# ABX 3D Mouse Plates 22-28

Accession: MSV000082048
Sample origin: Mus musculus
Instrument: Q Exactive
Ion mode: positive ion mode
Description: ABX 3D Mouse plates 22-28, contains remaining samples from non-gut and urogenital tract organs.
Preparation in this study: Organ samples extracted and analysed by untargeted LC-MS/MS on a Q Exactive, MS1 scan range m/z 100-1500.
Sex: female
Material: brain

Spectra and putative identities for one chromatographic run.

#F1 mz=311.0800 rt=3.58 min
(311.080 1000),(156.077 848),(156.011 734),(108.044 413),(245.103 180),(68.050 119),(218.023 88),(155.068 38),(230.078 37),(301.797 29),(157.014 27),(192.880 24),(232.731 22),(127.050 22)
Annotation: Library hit: Sulfadimethoxine; C12H14N4O4S; [M+H]+; O=S(=O)(Nc1cc(OC)nc(OC)n1)c1ccc(N)cc1. Class: Benzene and substituted derivatives.
Annotated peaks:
  311.080 = precursor
  245.103 = C12H13N4O2+ (H2O2S lost)
  218.023 = C6H8N3O4S+ (C6H7N lost)
  156.077 = C6H10N3O2+ (C6H5NO2S lost)
  156.011 = C6H6NO2S+ (C6H9N3O2 lost)
  108.044 = C6H6NO+

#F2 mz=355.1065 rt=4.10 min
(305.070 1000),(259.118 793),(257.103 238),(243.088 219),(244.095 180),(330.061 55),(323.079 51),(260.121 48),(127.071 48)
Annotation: C14H19N4O5S+; most likely C14H18N4O5S as [M+H]+. No structure assigned.
Annotated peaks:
  305.070 = C13H13N4O3S+ (CH6O2 lost)
  259.118 = C13H15N4O2+ (CH4O3S lost)
  257.103 = C13H13N4O2+ (CH6O3S lost)
  244.095 = C12H12N4O2+•
  243.088 = C12H11N4O2+ (C2H8O3S lost)

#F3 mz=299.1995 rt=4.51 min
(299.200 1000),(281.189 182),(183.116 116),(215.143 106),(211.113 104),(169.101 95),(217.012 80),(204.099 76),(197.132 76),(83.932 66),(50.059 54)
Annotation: Ion formula C20H27O2+; adduct and structure open.
Annotated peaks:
  299.200 = precursor
  281.189 = C20H25O+ (H2O lost)
  215.143 = C15H19O+ (C5H8O lost)
  197.132 = C15H17+ (C5H10O2 lost)
  183.116 = C14H15+ (C6H12O2 lost)
  169.101 = C13H13+ (C7H14O2 lost)
Structure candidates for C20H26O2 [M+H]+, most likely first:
  CC1=CC23CCC4C(C)(C)CCC(=O)C4(C)C2=CC(=O)C1C3: 0.06
  CC1=CCC2C1(C)CC=C1C=C3CCC(O)CC34CCC12O4: 0.04
  C=Cc1c(C)ccc2c1CC(O)C1C(C)(C)CCC(=O)C21C (in silico): 0.03
  other: 0.87

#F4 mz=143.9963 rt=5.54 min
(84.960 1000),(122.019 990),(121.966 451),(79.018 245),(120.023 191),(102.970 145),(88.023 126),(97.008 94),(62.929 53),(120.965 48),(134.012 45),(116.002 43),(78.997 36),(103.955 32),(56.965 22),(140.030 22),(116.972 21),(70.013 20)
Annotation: Unassigned.

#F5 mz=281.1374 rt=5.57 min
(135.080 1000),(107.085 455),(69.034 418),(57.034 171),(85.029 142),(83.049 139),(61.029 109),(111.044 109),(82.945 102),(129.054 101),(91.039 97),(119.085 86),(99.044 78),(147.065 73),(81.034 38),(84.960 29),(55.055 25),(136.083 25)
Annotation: Ion formula C15H21O5+; adduct and structure open.
Annotated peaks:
  147.065 = C6H11O4+ (C9H10O lost)
  135.080 = C9H11O+ (C6H10O4 lost)
  129.054 = C6H9O3+ (C9H12O2 lost)
  119.085 = C9H11+ (C6H10O5 lost)
  111.044 = C6H7O2+ (C9H14O3 lost)
  107.085 = C8H11+ (C7H10O5 lost)
  99.044 = C5H7O2+ (C10H14O3 lost)
  91.039 = C3H7O3+ (C12H14O2 lost)
  85.029 = C4H5O2+ (C11H16O3 lost)
  83.049 = C5H7O+ (C10H14O4 lost)
  69.034 = C4H5O+
  61.029 = C2H5O2+
  57.034 = C3H5O+
Structure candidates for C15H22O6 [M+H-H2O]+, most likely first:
  Cc1ccc(C2OC(CO)C(O)C(C(O)CO)O2)cc1C: 0.27
  Cc1ccc(C2OCC(O)C(C(O)C(O)CO)O2)cc1C: 0.09
  Cc1ccc(C2OCC(O)C(C(O)C(O)CO)O2)c(C)c1: 0.07
  other: 0.57

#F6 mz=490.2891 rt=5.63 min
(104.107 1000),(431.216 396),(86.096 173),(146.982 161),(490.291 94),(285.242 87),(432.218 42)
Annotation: C22H46NO7P, seen as [M+Na]+: LPC 14:0. Class: lysophosphatidylcholine.
Annotated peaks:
  490.291 = precursor
  431.216 = C19H37NaO7P+ (C3H9N lost)
  285.242 = C17H33O3+
  146.982 = C2H5NaO4P+
  104.107 = C5H14NO+
  86.096 = C5H12N+

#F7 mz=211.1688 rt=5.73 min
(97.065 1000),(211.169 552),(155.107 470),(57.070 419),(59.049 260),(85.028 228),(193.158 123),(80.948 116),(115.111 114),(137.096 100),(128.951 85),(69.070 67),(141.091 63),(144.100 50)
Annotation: Ion formula C13H23O2+; adduct and structure open.
Annotated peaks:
  211.169 = precursor
  193.158 = C13H21O+ (H2O lost)
  155.107 = C9H15O2+ (C4H8 lost)
  141.091 = C8H13O2+ (C5H10 lost)
  137.096 = C9H13O+ (C4H10O lost)
  115.111 = C7H15O+ (C6H8O lost)
  97.065 = C6H9O+ (C7H14O lost)
  85.028 = C4H5O2+ (C9H18 lost)
  69.070 = C5H9+ (C8H14O2 lost)
  59.049 = C3H7O+ (C10H16O lost)
  57.070 = C4H9+ (C9H14O2 lost)

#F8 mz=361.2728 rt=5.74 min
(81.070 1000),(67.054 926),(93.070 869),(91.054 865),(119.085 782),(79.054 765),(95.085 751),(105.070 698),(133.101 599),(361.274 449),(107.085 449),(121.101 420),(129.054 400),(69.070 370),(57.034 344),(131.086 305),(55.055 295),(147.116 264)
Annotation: Ion formula C23H37O3+; adduct and structure open.
Annotated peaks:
  361.274 = precursor
  147.116 = C11H15+
  133.101 = C10H13+
  131.086 = C10H11+
  129.054 = C6H9O3+
  121.101 = C9H13+
  119.085 = C9H11+
  107.085 = C8H11+
  105.070 = C8H9+
  95.085 = C7H11+
  93.070 = C7H9+
  91.054 = C7H7+
  81.070 = C6H9+
  79.054 = C6H7+
  69.070 = C5H9+
  67.054 = C5H7+
  57.034 = C3H5O+
  55.055 = C4H7+

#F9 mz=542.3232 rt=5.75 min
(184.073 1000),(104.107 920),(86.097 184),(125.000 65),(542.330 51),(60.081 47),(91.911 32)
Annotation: [M+H]+ of LPC 20:5, C28H48NO7P (rule-based lipid annotation).
Annotated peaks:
  184.073 = C5H15NO4P+
  125.000 = C2H6O4P+
  104.107 = C5H14NO+
  86.097 = C5H12N+
  60.081 = C3H10N+

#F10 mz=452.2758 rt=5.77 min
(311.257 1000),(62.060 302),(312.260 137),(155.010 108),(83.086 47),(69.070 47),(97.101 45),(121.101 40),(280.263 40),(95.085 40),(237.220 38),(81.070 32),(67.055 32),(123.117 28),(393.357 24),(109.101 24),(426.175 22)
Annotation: lysophosphatidylethanolamine; LPE 16:1; C21H42NO7P; [M+H]+.
Annotated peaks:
  311.257 = C19H35O3+ (C2H8NO4P lost)
  280.263 = C18H34NO+ (C3H9O6P lost)
  155.010 = C3H8O5P+
  121.101 = C9H13+
  97.101 = C7H13+
  83.086 = C6H11+
  69.070 = C5H9+
  62.060 = C2H8NO+

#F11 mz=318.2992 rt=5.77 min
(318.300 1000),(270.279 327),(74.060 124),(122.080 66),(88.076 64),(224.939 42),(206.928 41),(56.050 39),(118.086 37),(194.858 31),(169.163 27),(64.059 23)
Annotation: Ion formula C18H40NO3+; adduct and structure open.
Annotated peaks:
  318.300 = precursor
  270.279 = C17H36NO+ (CH4O2 lost)
  122.080 = C4H12NO3+ (C14H28 lost)
  118.086 = C5H12NO2+
  88.076 = C4H10NO+
  74.060 = C3H8NO+
  56.050 = C3H6N+
Structure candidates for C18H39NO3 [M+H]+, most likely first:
  N,N-bis(2-hydroxyethyl)tetradecan-1-amine oxide, CCCCCCCCCCCCCC[N+]([O-])(CCO)CCO: 0.27
  other: 0.73

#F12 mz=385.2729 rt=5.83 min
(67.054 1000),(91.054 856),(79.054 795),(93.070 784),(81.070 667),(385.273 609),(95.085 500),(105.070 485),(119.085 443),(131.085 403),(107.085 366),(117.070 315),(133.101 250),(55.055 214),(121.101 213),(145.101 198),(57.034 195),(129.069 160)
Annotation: Ion formula C25H37O3+; adduct and structure open.
Annotated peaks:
  385.273 = precursor
  145.101 = C11H13+
  133.101 = C10H13+
  131.085 = C10H11+
  129.069 = C10H9+
  121.101 = C9H13+
  119.085 = C9H11+
  117.070 = C9H9+
  107.085 = C8H11+
  105.070 = C8H9+
  95.085 = C7H11+
  93.070 = C7H9+
  91.054 = C7H7+
  81.070 = C6H9+
  79.054 = C6H7+
  67.054 = C5H7+
  57.034 = C3H5O+
  55.055 = C4H7+
